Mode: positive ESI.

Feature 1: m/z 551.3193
- 69.070	2.59 <C5H9+>
- 81.070	5.95 <C6H9+>
- 95.086	11.36 <C7H11+>
- 99.080	2.18 <C6H11O+>
- 105.033	12.66 <C7H5O+>
- 106.037	2.49
- 115.075	2.20 <C6H11O2+>
- 123.080	9.64 <C8H11O+>
- 141.091	10.52 <C8H13O2+>
- 163.073	12.56 <C8H12NaO2+>
- 219.101	1.97 <C13H15O3+>
- 220.104	1.99
- 223.094	4.03 <C10H16NaO4+>
- 251.125	3.01 <C12H20NaO4+>
- 279.156	2.26 <C14H24NaO4+>
- 295.151	14.01 <C14H24NaO5+>
- 303.157	3.31 <C16H24NaO4+>
- 305.172	3.18 <C16H26NaO4+>
- 321.167	5.18 <C16H26NaO5+>
- 363.178	10.78 <C18H28NaO6+>
- 393.225	15.98 <C20H34NaO6+>
- 409.220	2.12 <C20H34NaO7+>
- 411.237	6.50 <C22H35O7+>
- 435.235	10.42 <C22H36NaO7+>
- 448.220	2.46
- 463.266	4.20 <C24H40NaO7+ loss of C4H8O2>
- 491.297	2.97 <C26H44NaO7+ loss of C2H4O2>
- 551.318	100.00 <C28H48NaO9+ (precursor)>
What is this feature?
Likely formula C28H48O9 ([M+Na]+, ion C28H48NaO9+). Eluted at 436 s.

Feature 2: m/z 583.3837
- 67.055	3.39
- 81.070	16.91 <C6H9+>
- 95.086	72.46 <C7H11+>
- 99.080	8.97 <C6H11O+>
- 107.085	2.06
- 123.080	39.92 <C8H11O+>
- 123.116	2.10
- 133.101	2.21
- 141.091	100.00 <C8H13O2+>
- 159.102	4.07 <C8H15O3+>
- 189.164	6.84 <C14H21+>
- 207.174	4.04 <C14H23O+>
- 225.185	4.32 <C14H25O2+>
- 243.195	2.72
Best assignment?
Ion formula C32H55O9+; adduct and structure open. Eluted at 441 s.

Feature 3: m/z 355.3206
- 55.055	9.89 <C4H7+>
- 57.070	17.22 <C4H9+>
- 67.055	29.74 <C5H7+>
- 69.070	45.34 <C5H9+>
- 71.086	12.21 <C5H11+>
- 81.070	61.72 <C6H9+>
- 83.086	43.87 <C6H11+>
- 85.101	11.10 <C6H13+>
- 93.070	7.73 <C7H9+>
- 95.086	100.00 <C7H11+>
- 97.101	56.59 <C7H13+>
- 107.085	9.74 <C8H11+>
- 109.101	53.86 <C8H13+>
- 111.117	30.40 <C8H15+>
- 121.101	10.44
- 123.080	9.81 <C8H11O+>
- 123.117	30.18 <C9H15+>
- 125.132	13.18 <C9H17+>
- 133.101	8.47 <C10H13+>
- 135.117	12.66 <C10H15+>
- 137.132	14.14 <C10H17+>
- 147.117	9.32 <C11H15+>
- 149.132	8.70 <C11H17+>
- 151.148	8.84 <C11H19+>
- 161.133	8.04 <C12H17+>
- 163.039	11.36
- 277.288	19.65 <C20H37+ loss of C2H6O3>
- 295.300	18.46 <C20H39O+ loss of C2H4O2>
Best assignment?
Ion formula C22H43O3+; adduct and structure open. Eluted at 432 s.

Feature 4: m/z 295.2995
- 55.055	17.09 <C4H7+>
- 57.070	15.83 <C4H9+>
- 67.055	40.38 <C5H7+>
- 69.070	35.33 <C5H9+>
- 71.049	2.53
- 71.086	9.87 <C5H11+>
- 81.070	65.14 <C6H9+>
- 83.086	38.67 <C6H11+>
- 85.065	4.71 <C5H9O+>
- 85.101	4.55 <C6H13+>
- 95.086	100.00 <C7H11+>
- 97.101	34.77 <C7H13+>
- 99.080	2.83
- 109.101	42.16 <C8H13+>
- 111.117	14.92 <C8H15+>
- 123.117	19.27 <C9H15+>
- 125.132	4.03 <C9H17+>
- 137.132	6.30 <C10H17+>
- 151.148	2.51
- 295.297	3.24 <C20H39O+ (precursor)>
Best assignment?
Ion formula C20H39O+; adduct and structure open. Eluted at 432 s.

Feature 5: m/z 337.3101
- 55.055	27.00
- 57.070	44.26 <C4H9+>
- 67.055	42.68 <C5H7+>
- 69.070	62.26 <C5H9+>
- 71.086	33.59 <C5H11+>
- 81.070	96.00 <C6H9+>
- 83.086	67.53 <C6H11+>
- 85.101	20.76 <C6H13+>
- 93.070	18.07 <C7H9+>
- 95.085	100.00 <C7H11+>
- 97.101	64.79 <C7H13+>
- 105.070	14.22 <C8H9+>
- 107.085	19.18 <C8H11+>
- 109.101	64.45 <C8H13+>
- 111.117	32.81 <C8H15+>
- 119.086	19.45 <C9H11+>
- 121.101	28.37
- 123.117	34.50 <C9H15+>
- 133.101	29.57 <C10H13+>
- 135.117	23.67 <C10H15+>
- 137.132	18.37 <C10H17+>
- 147.117	22.06 <C11H15+>
- 161.132	20.34 <C12H17+>
- 175.148	15.70 <C13H19+>
- 277.289	40.82 <C20H37+ loss of C2H4O2>
- 301.289	47.75 <C22H37+ loss of 2 H2O>
- 319.299	42.65 <C22H39O+ loss of H2O>
- 337.311	22.53 <C22H41O2+ (precursor)>
Which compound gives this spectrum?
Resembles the [M+H]+ spectrum of FA 18:2 (m/z 281.2475); the precursor differs by +C4H8. Likely C22H40O2, observed as [M+H]+. Probably C4H8 more (longer chain); the site is not known. Eluted at 431 s.

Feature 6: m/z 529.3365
- 67.055	4.90 <C5H7+>
- 69.034	2.11
- 69.070	4.64 <C5H9+>
- 81.070	18.08 <C6H9+>
- 93.070	5.79 <C7H9+>
- 95.086	62.01 <C7H11+>
- 99.081	4.13 <C6H11O+>
- 105.034	2.56
- 105.070	2.69
- 107.086	5.46 <C8H11+>
- 109.101	19.24 <C8H13+>
- 115.075	8.07 <C6H11O2+>
- 121.101	3.50
- 123.080	37.79 <C8H11O+>
- 123.117	5.69 <C9H15+>
- 125.096	2.44
- 127.112	7.66 <C8H15O+>
- 133.101	10.89 <C10H13+>
- 135.117	2.13
- 141.091	100.00 <C8H13O2+>
- 149.132	2.05
- 151.112	11.42 <C10H15O+>
- 159.102	2.17
- 169.122	2.64
- 183.138	3.73
- 199.094	2.41
- 221.117	2.23
- 281.175	2.47
Best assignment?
Ion formula C28H49O9+; adduct and structure open. Another ion of the same compound would help confirm this. Eluted at 439 s.

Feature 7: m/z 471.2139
- 71.049	6.95 <C4H7O+>
- 81.070	14.44 <C6H9+>
- 95.086	13.90 <C7H11+>
- 107.085	5.53 <C8H11+>
- 109.101	7.29 <C8H13+>
- 113.060	19.52 <C6H9O2+>
- 119.086	5.79 <C9H11+>
- 121.101	6.02
- 125.096	9.01 <C8H13O+>
- 133.101	5.44 <C10H13+>
- 137.132	11.05 <C10H17+>
- 155.143	6.91 <C10H19O+>
- 161.132	6.47 <C12H17+>
- 255.159	9.57 <C14H23O4+>
- 278.019	7.29
- 279.027	15.04 <C14H8NaO5+>
- 280.034	6.32
- 319.094	22.01 <C18H16NaO4+>
- 333.074	7.21 <C18H14NaO5+>
- 334.081	6.55
- 347.089	47.58 <C19H16NaO5+>
- 357.146	7.06 <C22H22NaO3+>
- 359.088	5.16 <C20H16NaO5+>
- 375.157	5.81 <C22H24NaO4+ loss of C6H8O>
- 385.141	20.78 <C23H22NaO4+ loss of C5H10O>
- 402.144	54.88 <C23H23NaO5+•>
- 403.152	73.05 <C23H24NaO5+ loss of C5H8>
- 471.214	100.00 <C28H32NaO5+ (precursor)>
Best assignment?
Likely formula C28H32O5 ([M+Na]+, ion C28H32NaO5+). Eluted at 432 s.

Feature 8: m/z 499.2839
- 69.070	3.93
- 81.070	3.35
- 93.070	2.97
- 95.049	2.20
- 95.085	2.31
- 105.034	100.00 <C7H5O+>
- 107.085	5.66 <C8H11+>
- 109.065	2.13
- 123.117	5.91 <C9H15+>
- 135.044	2.89
- 135.117	3.99
- 217.086	5.42 <C13H13O3+>
- 231.065	5.64 <C13H11O4+>
- 309.112	16.09 <C19H17O4+>
- 339.195	2.58
- 375.159	3.80
- 377.175	4.46 <C24H25O4+>
- 415.191	2.20
- 431.222	13.54 <C28H31O4+ loss of C5H8>
- 443.222	3.81
- 499.287	3.02 <C33H39O4+ (precursor)>
Which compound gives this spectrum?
Ion formula C33H39O4+; adduct and structure open. Another ion of the same compound would help confirm this. Eluted at 434 s.

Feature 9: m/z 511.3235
- 81.070	1.14
- 95.086	3.67 <C7H11+>
- 104.107	0.89
- 123.080	2.22 <C8H11O+>
- 141.091	3.35 <C8H13O2+>
- 153.052	3.40 <C6H10NaO3+>
- 165.088	1.08
- 209.115	0.82
- 233.153	1.01
- 239.162	5.98 <C12H24NaO3+>
- 295.151	38.92 <C14H24NaO5+>
- 297.167	1.42
- 325.199	3.41 <C16H30NaO5+>
- 381.261	30.22 <C20H38NaO5+>
- 511.324	100.00 <C26H48NaO8+ (precursor)>
What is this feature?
Likely formula C26H48O8 ([M+Na]+, ion C26H48NaO8+). Eluted at 430 s.

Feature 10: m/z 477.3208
- 55.018	2.88
- 55.055	3.47
- 67.055	25.17 <C5H7+>
- 69.070	3.79
- 71.049	15.62 <C4H7O+>
- 79.054	3.22
- 81.070	10.22 <C6H9+>
- 93.070	6.38 <C7H9+>
- 95.049	100.00 <C6H7O+>
- 95.085	9.61 <C7H11+>
- 97.101	3.86
- 105.033	4.73 <C7H5O+>
- 107.086	6.16 <C8H11+>
- 109.101	5.55 <C8H13+>
- 113.060	55.42 <C6H9O2+>
- 119.085	2.78
- 121.101	8.34
- 123.117	2.78
- 125.096	9.45 <C8H13O+>
- 131.085	3.39
- 135.117	3.38
- 145.101	2.75
- 163.148	11.04 <C12H19+>
- 187.037	8.60
- 187.148	6.41 <C14H19+>
- 205.159	4.54 <C14H21O+>
- 223.169	3.82
- 313.214	3.91
What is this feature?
Ion formula probably C28H45O6+. Eluted at 440 s.

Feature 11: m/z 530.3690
- 67.055	22.40 <C5H7+>
- 71.049	28.76 <C4H7O+>
- 81.070	24.73 <C6H9+>
- 89.023	23.84 <C3H5O3+>
- 95.049	100.00 <C6H7O+>
- 95.085	31.42 <C7H11+>
- 97.101	13.23 <C7H13+>
- 107.086	11.77 <C8H11+>
- 109.101	11.51 <C8H13+>
- 113.060	99.71 <C6H9O2+>
- 121.101	16.10
- 123.080	8.06 <C8H11O+>
- 123.117	9.74 <C9H15+>
- 125.096	28.88 <C8H13O+>
- 131.070	53.86 <C6H11O3+>
- 141.091	16.22 <C8H13O2+>
- 143.106	19.62 <C8H15O2+>
- 161.132	11.02 <C12H17+>
- 163.148	64.01 <C12H19+>
- 177.164	8.15 <C13H21+>
- 181.158	13.01 <C12H21O+>
- 187.148	29.74 <C14H19+>
- 205.159	24.40 <C14H21O+>
- 223.169	30.54 <C14H23O2+>
- 241.180	18.03 <C14H25O3+>
- 335.222	14.50
- 353.232	17.46 <C20H33O5+>
- 495.331	20.64 <C28H47O7+ loss of H2O + NH3>
What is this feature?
Likely formula C28H48O8 ([M+NH4]+, ion C28H52NO8+). Eluted at 438 s.

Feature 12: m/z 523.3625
- 55.055	2.17
- 67.055	6.30 <C5H7+>
- 79.054	2.36
- 81.070	24.19 <C6H9+>
- 85.065	2.04
- 93.070	2.69
- 95.085	100.00 <C7H11+>
- 97.101	2.59
- 99.080	7.01 <C6H11O+>
- 107.085	3.33
- 109.101	2.93
- 121.101	2.87
- 123.080	47.73 <C8H11O+>
- 123.117	3.50
- 133.101	3.31
- 141.091	93.36 <C8H13O2+>
- 147.117	2.13
- 189.164	9.73 <C14H21+>
- 207.174	5.03 <C14H23O+>
- 225.185	5.10 <C14H25O2+>
- 243.195	2.41
Annotation?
Ion formula probably C30H51O7+. Eluted at 443 s.

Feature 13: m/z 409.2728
- 69.070	2.90
- 81.070	15.89 <C6H9+>
- 93.070	6.70 <C7H9+>
- 95.085	12.62 <C7H11+>
- 105.070	6.79 <C8H9+>
- 107.085	45.09 <C8H11+>
- 109.101	8.01 <C8H13+>
- 119.086	7.90 <C9H11+>
- 121.101	7.53
- 131.085	3.25
- 133.101	8.56 <C10H13+>
- 135.117	8.02 <C10H15+>
- 145.101	10.10 <C11H13+>
- 147.117	6.73 <C11H15+>
- 149.132	4.70 <C11H17+>
- 153.055	100.00 <C8H9O3+>
- 159.117	13.70 <C12H15+>
- 161.132	5.34 <C12H17+>
- 167.070	7.24 <C9H11O3+>
- 173.132	7.61 <C13H17+>
- 187.148	7.92 <C14H19+>
- 189.164	3.34
- 193.086	30.13 <C11H13O3+>
- 201.164	29.61 <C15H21+>
- 215.179	4.40 <C16H23+>
- 219.101	2.90
- 243.211	5.50 <C18H27+>
- 409.276	18.82 <C27H37O3+ (precursor)>
What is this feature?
Ion formula C27H37O3+; adduct and structure open. Eluted at 431 s.

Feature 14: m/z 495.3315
- 55.018	3.78
- 55.055	3.12
- 67.055	26.00 <C5H7+>
- 71.049	20.47 <C4H7O+>
- 79.054	3.05
- 81.070	11.32 <C6H9+>
- 93.070	4.85 <C7H9+>
- 95.049	100.00 <C6H7O+>
- 95.086	9.38 <C7H11+>
- 97.101	3.50
- 107.049	2.25
- 107.085	5.65 <C8H11+>
- 109.101	5.22 <C8H13+>
- 113.060	55.62 <C6H9O2+>
- 119.085	2.32
- 121.101	7.57
- 123.117	3.05
- 125.096	10.61 <C8H13O+>
- 131.086	2.90
- 145.101	2.52
- 161.132	2.23
- 163.148	15.76 <C12H19+>
- 187.148	8.51 <C14H19+>
- 205.159	5.77 <C14H21O+>
- 223.169	5.20 <C14H23O2+>
- 317.211	2.80
- 335.222	2.19
- 495.335	3.25 <C28H47O7+ (precursor)>
What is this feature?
Ion formula C28H47O7+; adduct and structure open. Eluted at 439 s.

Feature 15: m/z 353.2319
- 67.055	32.23 <C5H7+>
- 69.070	21.03 <C5H9+>
- 71.049	24.38 <C4H7O+>
- 79.054	7.65 <C6H7+>
- 81.070	32.08 <C6H9+>
- 83.086	10.25 <C6H11+>
- 85.065	7.38 <C5H9O+>
- 89.023	7.84 <C3H5O3+>
- 93.070	18.19 <C7H9+>
- 95.049	85.21 <C6H7O+>
- 95.086	36.21 <C7H11+>
- 97.101	11.69 <C7H13+>
- 105.033	12.30 <C7H5O+>
- 107.086	17.75 <C8H11+>
- 109.101	22.88 <C8H13+>
- 113.060	100.00 <C6H9O2+>
- 119.085	8.79 <C9H11+>
- 121.101	26.81
- 123.117	13.67 <C9H15+>
- 131.070	11.59 <C6H11O3+>
- 135.117	15.03 <C10H15+>
- 147.117	9.78 <C11H15+>
- 149.132	7.62 <C11H17+>
- 163.148	22.49 <C12H19+>
- 169.013	21.47 <C7H5O5+>
- 187.148	9.06 <C14H19+>
- 229.049	19.64
- 335.295	18.29
Annotation?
Ion formula C20H33O5+; adduct and structure open. May be an in-source fragment of scan 11. Eluted at 441 s.

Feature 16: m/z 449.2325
- 69.070	5.24 <C5H9+>
- 81.070	7.78 <C6H9+>
- 95.086	18.04 <C7H11+>
- 105.034	100.00 <C7H5O+>
- 106.037	5.39
- 109.101	4.12 <C8H13+>
- 123.080	7.59 <C8H11O+>
- 141.091	10.53 <C8H13O2+>
- 147.044	5.99 <C9H7O2+>
- 189.018	4.56
- 195.029	5.97 <C9H7O5+>
- 207.029	6.58 <C10H7O5+>
- 219.064	4.21 <C12H11O4+>
- 229.049	4.17 <C13H9O4+>
- 231.065	24.18 <C13H11O4+>
- 247.060	4.00 <C13H11O5+>
- 249.075	13.06 <C13H13O5+>
- 255.065	5.54 <C15H11O4+>
- 267.065	14.67 <C16H11O4+>
- 271.133	4.39 <C17H19O3+>
- 283.096	4.75 <C17H15O4+>
- 297.112	4.10 <C18H17O4+>
- 307.096	10.41 <C19H15O4+>
- 309.112	94.68 <C19H17O4+>
- 325.107	58.98 <C19H17O5+>
- 327.122	6.42 <C19H19O5+>
- 431.220	5.71
- 449.231	4.73 <C28H33O5+ (precursor)>
Best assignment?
Ion formula C28H33O5+; adduct and structure open. Eluted at 443 s.

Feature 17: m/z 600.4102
- 81.070	12.08 <C6H9+>
- 95.085	55.27 <C7H11+>
- 99.080	6.88 <C6H11O+>
- 107.085	2.26
- 109.101	3.07
- 119.086	2.60
- 121.101	2.47
- 123.080	29.03 <C8H11O+>
- 123.117	2.35
- 133.101	2.15
- 141.091	100.00 <C8H13O2+>
- 159.101	4.13 <C8H15O3+>
- 189.163	5.52 <C14H21+>
- 201.112	2.88
- 207.174	3.99
- 225.186	4.73 <C14H25O2+>
- 243.195	4.27 <C14H27O3+>
- 281.174	3.12
- 383.279	2.02
Identity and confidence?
Likely formula C32H54O9 ([M+NH4]+, ion C32H58NO9+). Eluted at 444 s.

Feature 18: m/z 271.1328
- 81.070	2.25 <C6H9+>
- 93.070	1.82 <C7H9+>
- 109.065	3.56 <C7H9O+>
- 117.070	2.15 <C9H9+>
- 119.049	3.63 <C8H7O+>
- 135.044	2.60 <C8H7O2+>
- 135.080	2.74 <C9H11O+>
- 155.085	2.12 <C12H11+>
- 159.080	2.57 <C11H11O+>
- 163.076	1.72 <C10H11O2+>
- 173.096	3.26 <C12H13O+ loss of C5H6O2>
- 183.081	1.85 <C13H11O+ loss of C4H8O2>
- 187.039	2.87 <C11H7O3+ loss of C6H12>
- 187.075	5.37 <C12H11O2+ loss of C5H8O>
- 191.070	4.10 <C11H11O3+ loss of C6H8>
- 201.091	4.81 <C13H13O2+ loss of C4H6O>
- 207.117	2.00 <C16H15+ loss of CH2O2 + H2O>
- 211.076	3.66 <C14H11O2+ loss of C3H8O>
- 211.112	4.64 <C15H15O+ loss of C2H4O2>
- 215.143	2.39 <C15H19O+ loss of C2O2>
- 225.127	2.75 <C16H17O+ loss of CH2O2>
- 229.087	10.49 <C14H13O3+ loss of C3H6>
- 229.122	18.05 <C15H17O2+ loss of C2H2O>
- 241.086	1.98 <C15H13O3+ loss of C2H6>
- 243.138	3.92 <C16H19O2+ loss of CO>
- 253.122	10.25 <C17H17O2+ loss of H2O>
- 256.110	2.36 <C16H16O3+•>
- 271.133	100.00 <C17H19O3+ (precursor)>
Which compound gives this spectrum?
Ion formula C17H19O3+; adduct and structure open. Eluted at 445 s.

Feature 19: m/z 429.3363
- 81.070	17.00 <C6H9+>
- 93.070	10.08 <C7H9+>
- 95.085	27.56 <C7H11+>
- 99.080	9.72
- 105.070	10.07 <C8H9+>
- 107.085	19.18 <C8H11+>
- 109.101	15.01 <C8H13+>
- 115.075	19.23
- 119.085	15.10 <C9H11+>
- 121.101	18.69
- 133.101	31.35 <C10H13+>
- 135.117	13.75 <C10H15+>
- 145.101	14.45 <C11H13+>
- 147.117	30.27 <C11H15+>
- 149.132	13.02 <C11H17+>
- 159.117	16.93 <C12H15+>
- 161.132	17.58 <C12H17+>
- 163.112	13.27
- 173.132	30.22 <C13H17+>
- 175.148	24.17 <C13H19+>
- 187.148	26.25 <C14H19+>
- 201.163	12.89 <C15H21+>
- 205.159	34.16 <C14H21O+>
- 219.174	18.98 <C15H23O+>
- 231.174	9.96
- 393.315	26.20 <C28H41O+ loss of 2 H2O>
- 411.326	15.61 <C28H43O2+ loss of H2O>
- 429.336	100.00 <C28H45O3+ (precursor)>
What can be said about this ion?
Level 3: related to the [M+H-H2O]+ ion of Asiatic Acid, CC1CCC2(C(=O)O)CCC3(C)C(=CCC4C5(C)CC(O)C(O)C(C)(CO)C5CCC43C)C2C1C, with -C2H2O (-42.0106 Da). Ion formula C28H45O3+. The scaffold is a hypothesis. Eluted at 431 s.

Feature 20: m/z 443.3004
- 67.055	18.75 <C5H7+>
- 69.070	16.25 <C5H9+>
- 81.070	41.94 <C6H9+>
- 83.086	9.22 <C6H11+>
- 93.070	15.28 <C7H9+>
- 95.086	45.85 <C7H11+>
- 105.070	12.04 <C8H9+>
- 107.085	32.71 <C8H11+>
- 109.101	100.00 <C8H13+>
- 119.085	11.43 <C9H11+>
- 121.101	19.09
- 123.080	9.43 <C8H11O+>
- 123.117	44.78 <C9H15+>
- 127.036	11.72
- 127.112	41.58 <C8H15O+>
- 133.101	61.77 <C10H13+>
- 135.117	24.39 <C10H15+>
- 137.132	14.53 <C10H17+>
- 141.091	12.27 <C8H13O2+>
- 147.117	13.02 <C11H15+>
- 149.132	16.47 <C11H17+>
- 151.112	56.74 <C10H15O+>
- 161.132	17.47 <C12H17+>
- 163.148	9.69 <C12H19+>
- 169.122	9.69 <C10H17O2+>
- 191.179	16.65 <C14H23+>
- 197.153	25.51 <C12H21O2+>
- 215.163	10.88
What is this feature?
Ion formula probably C24H43O7+. Another ion of the same compound would help confirm this. Eluted at 436 s.

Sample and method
Source given for the study: environmental samples
Instrument: Q Exactive
Method: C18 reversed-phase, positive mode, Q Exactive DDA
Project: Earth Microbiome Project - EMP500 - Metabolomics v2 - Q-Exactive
